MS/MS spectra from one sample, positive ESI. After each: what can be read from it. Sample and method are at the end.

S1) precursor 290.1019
	85.0282 6 [C4H5O2+]
	115.0535 33 [C9H7+ (loss of C6H9NO5)]
	116.0583 3
	135.0426 5
	143.0482 35 [C10H7O+ (loss of C5H9NO4)]
	144.0522 5
	159.0433 9 [C10H7O2+ (loss of C5H9NO3)]
	171.0439 32 [C11H7O2+ (loss of C4H9NO3)]
	172.0488 5
	173.0589 11 [C11H9O2+ (loss of C4H7NO3)]
	201.0542 100 [C12H9O3+ (loss of C3H7NO2)]
	202.0576 14
-> Ion formula C15H16NO5+; adduct and structure open. Likely class: Carboxylic acids and derivatives. (p = 0.97). RT = 243 s

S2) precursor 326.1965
	85.0283 57 [C4H5O2+]
	144.1012 11 [C7H14NO2+ (loss of C10H14O3)]
	165.0908 81 [C10H13O2+ (loss of C7H15NO3)]
	166.0938 9
	183.1014 100 [C10H15O3+ (loss of C7H13NO2)]
	184.1046 10
	267.1231 16 [C14H19O5+ (loss of C3H9N)]
	326.1951 10 [C17H28NO5+ precursor]
-> Lipid: CAR 10:3;O (C17H27NO5, [M+H]+). The places of the oxygens and of any double bond are not determined. RT = 248 s

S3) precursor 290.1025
	115.0537 42 [C9H7+ (loss of C6H9NO5)]
	116.0571 4
	143.0490 41 [C10H7O+ (loss of C5H9NO4)]
	144.0512 5
	159.0438 10 [C10H7O2+ (loss of C5H9NO3)]
	171.0434 36 [C11H7O2+ (loss of C4H9NO3)]
	172.0482 4
	173.0590 13 [C11H9O2+ (loss of C4H7NO3)]
	201.0542 100 [C12H9O3+ (loss of C3H7NO2)]
	202.0585 13
-> Ion formula C15H16NO5+; adduct and structure open. Likely class: Carboxylic acids and derivatives. (p = 0.97). RT = 248 s

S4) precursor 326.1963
	85.0283 65 [C4H5O2+]
	144.1010 9 [C7H14NO2+ (loss of C10H14O3)]
	165.0907 92 [C10H13O2+ (loss of C7H15NO3)]
	166.0942 9
	183.1013 100 [C10H15O3+ (loss of C7H13NO2)]
	184.1044 9
	267.1221 15 [C14H19O5+ (loss of C3H9N)]
	326.1960 8 [C17H28NO5+ precursor]
-> Level 3: CAR 10:3;O | C17H27NO5 | [M+H]+. RT = 250 s

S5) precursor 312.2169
	79.0537 5 [C6H7+]
	85.0284 100 [C4H5O2+]
	91.0540 6 [C7H7+]
	93.0697 11 [C7H9+]
	107.0499 6 [C7H7O+]
	107.0858 6 [C8H11+]
	109.1012 15 [C8H13+]
	133.0994 9
	144.1010 16 [C7H14NO2+ (loss of C10H16O2)]
	151.1115 6 [C10H15O+ (loss of C7H15NO3)]
	183.0834 16
	251.1281 6
	253.1408 12
	312.2143 13 [C17H30NO4+ precursor]
-> Ion formula C17H30NO4+; adduct and structure open. Likely class: Fatty Acyls. (p = 1.00). RT = 250 s

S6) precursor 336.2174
	85.0279 100 [C4H5O2+]
	91.0535 9 [C7H7+]
	105.0694 17 [C8H9+]
	109.0637 11 [C7H9O+]
	119.0845 16 [C9H11+]
	131.0842 9
	133.1005 12 [C10H13+]
	144.1005 19
	147.1152 45
	148.1185 8
	157.0496 8 [C7H9O4+ (loss of C12H21N)]
	175.1115 22 [C12H15O+ (loss of C7H15NO3)]
	277.1442 20 [C16H21O4+ (loss of C3H9N)]
	336.2179 30 [C19H30NO4+ precursor]
-> Ion formula C19H30NO4+; adduct and structure open. Likely class: Fatty Acyls. (p = 1.00). RT = 250 s

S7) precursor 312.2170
	81.0688 8 [C6H9+]
	85.0282 100 [C4H5O2+]
	86.0329 7
	95.0841 6
	109.1011 23 [C8H13+]
	123.1159 5 [C9H15+ (loss of C8H15NO4)]
	144.1022 23 [C7H14NO2+ (loss of C10H16O2)]
	145.1021 6
	151.1120 12 [C10H15O+ (loss of C7H15NO3)]
	157.0488 6 [C7H9O4+ (loss of C10H21N)]
	169.1201 5
	253.1448 11
	310.2001 5
	312.2184 19 [C17H30NO4+ precursor]
-> acylcarnitine; CAR 10:2; C17H29NO4; [M+H]+. RT = 251 s

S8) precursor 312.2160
	79.0537 3
	81.0683 3
	85.0287 100 [C4H5O2+]
	93.0718 5
	109.1004 6 [C8H13+]
	135.1176 8
	144.1014 8 [C7H14NO2+ (loss of C10H16O2)]
	149.0626 3
	151.1135 6
	153.1267 5 [C10H17O+ (loss of C7H13NO3)]
	193.0836 4
	221.0814 8
	255.1579 17 [C14H23O4+ (loss of C3H7N)]
	312.2170 6 [C17H30NO4+ precursor]
-> Lipid: CAR 10:2 (C17H29NO4, [M+H]+). RT = 257 s

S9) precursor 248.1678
	69.0696 21 [C5H9+ (loss of C7H17NO2S)]
	79.0542 18 [C6H7+ (loss of C6H19NO2S)]
	81.0692 19 [C6H9+ (loss of C6H17NO2S)]
	83.0852 20 [C6H11+ (loss of C6H15NO2S)]
	93.0697 27 [C7H9+ (loss of C5H17NO2S)]
	95.0856 31 [C7H11+ (loss of C5H15NO2S)]
	97.0642 26 [C6H9O+ (loss of C6H17NOS)]
	107.0850 42 [C8H11+ (loss of C4H15NO2S)]
	109.1007 18 [C8H13+ (loss of C4H13NO2S)]
	111.1167 12 [C8H15+ (loss of C4H11NO2S)]
	135.1160 100 [C10H15+ (loss of C2H11NO2S)]
	153.1272 59 [C10H17O+ (loss of C2H9NOS)]
	171.1384 13 [C10H19O2+ (loss of C2H7NS)]
	231.1416 11 [C12H23O2S+ (loss of NH3)]
-> Ion formula C12H26NO2S+; adduct and structure open. Another ion of the same compound would help confirm this. (p = 0.97). RT = 258 s

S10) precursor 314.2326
	81.0701 6 [C6H9+]
	85.0282 100 [C4H5O2+]
	86.0328 5
	93.0686 6
	95.0849 6 [C7H11+]
	107.0852 9 [C8H11+]
	109.1009 10 [C8H13+]
	135.1169 8 [C10H15+ (loss of C7H17NO4)]
	144.1026 20
	153.1279 21 [C10H17O+ (loss of C7H15NO3)]
	221.0780 7
	255.1597 13 [C14H23O4+ (loss of C3H9N)]
	312.2147 5
	314.2309 26 [C17H32NO4+ precursor]
-> [M+H]+ of CAR 10:1, C17H31NO4 (rule-based lipid annotation). RT = 258 s

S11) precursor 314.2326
	85.0283 100 [C4H5O2+]
	86.0319 6
	93.0702 4
	95.0871 4
	109.1007 10 [C8H13+]
	111.1171 5 [C8H15+]
	129.0775 3
	135.1156 5 [C10H15+ (loss of C7H17NO4)]
	144.1012 15 [C7H14NO2+ (loss of C10H18O2)]
	153.1275 14 [C10H17O+ (loss of C7H15NO3)]
	179.0713 4
	253.1447 4
	255.1592 14 [C14H23O4+ (loss of C3H9N)]
	314.2329 25 [C17H32NO4+ precursor]
-> [M+H]+ of CAR 10:1, C17H31NO4 (rule-based lipid annotation). Double-bond position and branching are not determined. RT = 260 s

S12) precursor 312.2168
	81.0701 9 [C6H9+]
	85.0284 100 [C4H5O2+]
	99.0436 5 [C5H7O2+]
	121.0998 5
	123.1183 4
	135.1159 4 [C10H15+ (loss of C7H15NO4)]
	144.1019 7 [C7H14NO2+ (loss of C10H16O2)]
	153.1252 6
	157.0492 5 [C7H9O4+ (loss of C10H21N)]
	179.0704 6
	237.1064 4
	255.1101 5
	255.1591 14 [C14H23O4+ (loss of C3H7N)]
	312.2144 9 [C17H30NO4+ precursor]
-> Ion formula C17H30NO4+; adduct and structure open. Likely class: Fatty Acyls. (p = 1.00). RT = 265 s

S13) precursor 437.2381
	81.0698 16 [C6H9+]
	95.0855 28 [C7H11+]
	109.1004 22 [C8H13+]
	123.1161 10 [C9H15+]
	133.1016 13 [C10H13+]
	137.0960 9 [C9H13O+]
	141.0176 21 [C6H5O4+]
	147.1173 11 [C11H15+]
	179.1786 24 [C13H23+]
	189.1635 41 [C14H21+]
	197.1899 100 [C13H25O+]
	198.1929 13
	207.1735 46 [C14H23O+]
	225.1851 60 [C14H25O2+]
-> C20H37O10+; most likely C20H36O10 as [M+H]+. No structure assigned. Likely class: Fatty Acyls. (p = 0.99). RT = 266 s

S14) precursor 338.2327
	79.0540 14 [C6H7+]
	85.0280 100 [C4H5O2+]
	93.0696 8 [C7H9+]
	107.0867 9
	135.1173 12 [C10H15+]
	144.0989 11
	149.1313 24 [C11H17+ (loss of C8H15NO4)]
	157.0495 22 [C7H9O4+ (loss of C12H23N)]
	159.1166 12 [C12H15+ (loss of C7H17NO4)]
	177.1270 10 [C12H17O+ (loss of C7H15NO3)]
	195.1372 7 [C12H19O2+ (loss of C7H13NO2)]
	279.1592 31 [C16H23O4+ (loss of C3H9N)]
	280.1627 9
	338.2312 31 [C19H32NO4+ precursor]
-> Ion formula C19H32NO4+; adduct and structure open. Likely class: Fatty Acyls. (p = 1.00). RT = 270 s

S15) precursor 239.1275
	77.0373 3
	105.0331 100 [C7H5O+ (loss of C6H14O3)]
	105.0712 4
	106.0387 7
	123.0424 4
	135.0796 48 [C9H11O+ (loss of C4H8O3)]
	136.0841 5
	163.0742 20 [C10H11O2+ (loss of C3H8O2)]
	181.0861 6 [C10H13O3+ (loss of C3H6O)]
	195.1383 21 [C12H19O2+ (loss of CO2)]
	237.1481 4
-> C13H19O4+; most likely C13H18O4 as [M+H]+. No structure assigned. Likely class: Benzene and substituted derivatives. (p = 0.93). RT = 270 s.
Structure candidates for C13H18O4 [M+H]+, most likely first: 1-(2-hydroxypropoxy)propan-2-yl benzoate, CC(O)COCC(C)OC(=O)c1ccccc1 0.12; 3-(3-hydroxypropoxy)propyl benzoate, O=C(OCCCOCCCO)c1ccccc1 0.09; 2-(2-hydroxypropoxy)propyl benzoate, CC(O)COC(C)COC(=O)c1ccccc1 0.08; 1-(1-hydroxypropan-2-yloxy)propan-2-yl benzoate, CC(CO)OCC(C)OC(=O)c1ccccc1 0.05; 2-(1-hydroxypropan-2-yloxy)propyl benzoate, CC(CO)OC(C)COC(=O)c1ccccc1 0.04; none of these 0.62

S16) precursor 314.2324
	85.0282 100 [C4H5O2+]
	86.0321 3
	144.1015 9 [C7H14NO2+ (loss of C10H18O2)]
	153.1272 10 [C10H17O+ (loss of C7H15NO3)]
	157.0493 11 [C7H9O4+ (loss of C10H23N)]
	171.1384 5 [C10H19O2+ (loss of C7H13NO2)]
	255.1593 15 [C14H23O4+ (loss of C3H9N)]
	314.2325 15 [C17H32NO4+ precursor]
-> acylcarnitine; CAR 10:1; C17H31NO4; [M+H]+. RT = 271 s

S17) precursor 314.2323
	81.0692 3
	85.0283 100 [C4H5O2+]
	86.0332 5
	93.0688 3
	99.0417 3
	129.0745 4
	133.1017 3
	135.1156 4
	144.1006 12
	149.0596 5 [C9H9O2+ (loss of C8H23NO2)]
	153.1250 7
	159.1159 4
	255.1591 12 [C14H23O4+ (loss of C3H9N)]
	314.2336 21 [C17H32NO4+ precursor]
-> CAR 10:1, C17H31NO4, [M+H]+; acylcarnitine by its class-specific fragments. RT = 274 s

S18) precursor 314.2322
	69.0706 4
	85.0285 100 [C4H5O2+]
	91.0537 5 [C7H7+]
	134.9641 4
	137.1291 5
	141.0691 11 [C11H9+ (loss of C6H23NO4)]
	144.1015 13 [C7H14NO2+ (loss of C10H18O2)]
	153.1272 8 [C10H17O+ (loss of C7H15NO3)]
	169.0643 11
	171.1369 7 [C10H19O2+ (loss of C7H13NO2)]
	197.0598 5
	199.0769 4
	255.1590 8 [C14H23O4+ (loss of C3H9N)]
	257.1751 15 [C14H25O4+ (loss of C3H7N)]
-> Lipid: CAR 10:1 (C17H31NO4, [M+H]+). RT = 276 s

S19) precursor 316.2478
	85.0285 100 [C4H5O2+]
	86.0312 4
	95.0835 6
	107.0845 7 [C8H11+]
	121.1001 5 [C9H13+ (loss of C8H21NO4)]
	141.0687 20 [C11H9+ (loss of C6H25NO4)]
	144.1028 10
	145.1046 7
	149.0569 8
	169.0653 32
	170.0675 5
	197.0576 6
	257.1744 25 [C14H25O4+ (loss of C3H9N)]
	316.2481 21 [C17H34NO4+ precursor]
-> [M+H]+ of CAR 10:0, C17H33NO4 (rule-based lipid annotation). The spectrum gives chain length, not branching or attachment site. RT = 278 s

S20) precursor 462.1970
	209.1166 100 [C12H17O3+]
	210.1201 14
	251.1277 36 [C14H19O4+]
	252.1304 6
-> C20H32NO11+; most likely C20H28O11 as [M+NH4]+. No structure assigned. (p = 0.99). RT = 279 s

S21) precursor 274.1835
	69.0705 18 [C5H9+]
	81.0702 73 [C6H9+ (loss of C8H19NO2S)]
	85.0100 23 [C4H5S+ (loss of C10H23NO2)]
	91.0544 22 [C7H7+ (loss of C7H21NO2S)]
	93.0693 28 [C7H9+ (loss of C7H19NO2S)]
	95.0854 100 [C7H11+ (loss of C7H17NO2S)]
	105.0700 37 [C8H9+ (loss of C6H19NO2S)]
	109.1005 18 [C8H13+ (loss of C6H15NO2S)]
	119.0850 31 [C9H11+ (loss of C5H17NO2S)]
	133.1019 20 [C10H13+ (loss of C4H15NO2S)]
	135.1164 39 [C10H15+ (loss of C4H13NO2S)]
	137.1329 33 [C10H17+ (loss of C4H11NO2S)]
	161.1329 40 [C12H17+ (loss of C2H11NO2S)]
	169.1035 85 [C10H17S+ (loss of C4H11NO2)]
-> Tentative composition C14H28NO2S+. (p = 0.76). RT = 281 s

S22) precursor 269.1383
	135.0428 7 [C8H7O2+ (loss of C6H14O3)]
	139.0381 18 [C7H7O3+ (loss of C7H14O2)]
	153.0542 25 [C8H9O3+ (loss of C6H12O2)]
	168.1373 4
	209.1171 100 [C12H17O3+ (loss of C2H4O2)]
	210.1208 16
-> C14H21O5+; most likely C14H20O5 as [M+H]+. No structure assigned. (p = 0.95). RT = 281 s.
Structure candidates for C14H20O5 [M+H]+, most likely first: CCCCCc1oc(CCC(=O)O)c(C(=O)O)c1C 0.62; none of these 0.38

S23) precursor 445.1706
	209.1169 100 [C12H17O3+]
	210.1200 13
	251.1273 22 [C14H19O4+ (loss of C6H10O7)]
-> C20H29O11+; most likely C20H28O11 as [M+H]+. No structure assigned. (p = 0.90). RT = 282 s.
Structure candidates for C20H28O11 [M+H]+, most likely first: CCCCCc1oc(CCC(=O)OC2OC(C(=O)O)C(O)C(O)C2O)c(C(=O)O)c1C (in silico) 0.11; none of these 0.89

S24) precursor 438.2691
	95.0848 10 [C7H11+]
	97.0996 14
	121.1005 7 [C9H13+]
	125.0958 12 [C8H13O+]
	135.1162 19 [C10H15+]
	139.1108 18 [C9H15O+]
	141.0175 71 [C6H5O4+]
	149.1298 13
	153.1287 17
	167.1416 14
	191.1793 100 [C14H23+]
	209.1893 79 [C14H25O+]
	210.1918 14
	227.2004 62 [C14H27O2+]
-> C20H40NO9+; most likely C20H36O9 as [M+NH4]+. No structure assigned. Likely class: Fatty Acyls. (p = 0.97). RT = 296 s

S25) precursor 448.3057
	145.1008 40 [C11H13+]
	147.1160 12 [C11H15+]
	149.1320 15 [C11H17+]
	199.1478 16 [C15H19+]
	201.1631 12 [C15H21+]
	213.1630 9 [C16H21+]
	215.1790 13 [C16H23+]
	309.2575 100 [C23H33+ (loss of C3H9NO5)]
	310.2612 25
	319.2422 10 [C24H31+ (loss of C2H11NO5)]
	337.2516 27 [C24H33O+ (loss of C2H9NO4)]
	355.2632 46 [C24H35O2+ (loss of C2H7NO3)]
	356.2670 12
	448.3051 9 [C26H42NO5+ precursor]
-> Ion formula C26H42NO5+; adduct and structure open. Likely class: Steroids and steroid derivatives. (p = 1.00). RT = 300 s

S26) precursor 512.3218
	135.1147 6
	141.0175 18 [C6H5O4+]
	147.1150 9
	149.1308 9
	173.1321 8 [C13H17+]
	201.1631 10 [C15H21+]
	227.1787 7 [C17H23+]
	257.2250 14 [C19H29+]
	283.2421 96 [C21H31+]
	284.2448 25
	301.2524 100 [C21H33O+]
	302.2560 25
	319.2630 6 [C21H35O2+ (loss of C6H11NO6)]
	337.2352 7 [C20H33O4+ (loss of C7H13NO4)]
-> C27H46NO8+; most likely C27H42O8 as [M+NH4]+. No structure assigned. Likely class: Steroids and steroid derivatives. (p = 0.96). RT = 308 s.
Structure candidates for C27H42O8 [M+NH4]+, most likely first: CC(=O)C1CCC2C3CCC4CC(OC5OC(C(=O)O)C(O)C(O)C5O)CCC4(C)C3CCC12C (in silico) 0.19; none of these 0.81

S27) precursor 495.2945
	135.1156 11 [C10H15+]
	147.1171 11 [C11H15+]
	161.1340 8
	173.1343 9
	187.1457 8
	191.1433 10 [C13H19O+]
	201.1629 12 [C15H21+]
	227.1774 9
	241.2024 7
	257.2260 12 [C19H29+]
	283.2411 100 [C21H31+]
	284.2461 29
	301.2528 73 [C21H33O+ (loss of C6H10O7)]
	302.2536 21
-> Ion formula C27H43O8+; adduct and structure open. Another ion of the same compound would help confirm this. (p = 0.94). RT = 311 s

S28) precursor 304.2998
	91.0537 100 [C7H7+]
	92.0593 3
	212.2370 90 [C14H30N+ (loss of C7H8)]
	213.2407 9
	304.2995 65 [C21H38N+ precursor]
-> Benzododecinium, CCCCCCCCCCCC[N+](C)(C)Cc1ccccc1 or a close isomer (C21H38N, [M]+). Likely class: Benzene and substituted derivatives. (p = 0.97). RT = 384 s.
Structure candidates for C21H38N [M]+, most likely first: Benzododecinium, CCCCCCCCCCCC[N+](C)(C)Cc1ccccc1 0.97; none of these 0.03

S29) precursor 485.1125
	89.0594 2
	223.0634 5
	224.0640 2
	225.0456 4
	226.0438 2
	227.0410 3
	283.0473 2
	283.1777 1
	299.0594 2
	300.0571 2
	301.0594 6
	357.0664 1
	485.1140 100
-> Unassigned. RT = 456 s

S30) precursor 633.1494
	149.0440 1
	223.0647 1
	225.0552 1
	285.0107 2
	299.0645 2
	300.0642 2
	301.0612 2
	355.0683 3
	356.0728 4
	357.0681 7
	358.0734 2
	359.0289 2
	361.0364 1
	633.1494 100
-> No annotation. RT = 528 s

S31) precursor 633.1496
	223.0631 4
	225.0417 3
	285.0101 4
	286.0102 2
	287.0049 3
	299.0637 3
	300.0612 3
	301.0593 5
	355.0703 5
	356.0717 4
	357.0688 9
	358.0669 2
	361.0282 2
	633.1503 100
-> Unknown. RT = 530 s

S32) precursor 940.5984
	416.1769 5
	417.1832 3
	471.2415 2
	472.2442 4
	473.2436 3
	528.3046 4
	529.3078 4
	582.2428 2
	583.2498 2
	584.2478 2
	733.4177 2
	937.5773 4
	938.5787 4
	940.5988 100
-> No confident match or formula. RT = 565 s

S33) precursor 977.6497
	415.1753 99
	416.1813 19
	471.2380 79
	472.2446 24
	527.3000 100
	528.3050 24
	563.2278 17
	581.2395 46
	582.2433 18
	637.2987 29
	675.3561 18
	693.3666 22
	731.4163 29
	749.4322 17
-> No annotation. RT = 565 s

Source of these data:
Species: Homo sapiens
MS platform: maXis
Treatment: storage in freezer for 3 months
Material: urine
Data set: Urine Storage Study 5.16.22
Repository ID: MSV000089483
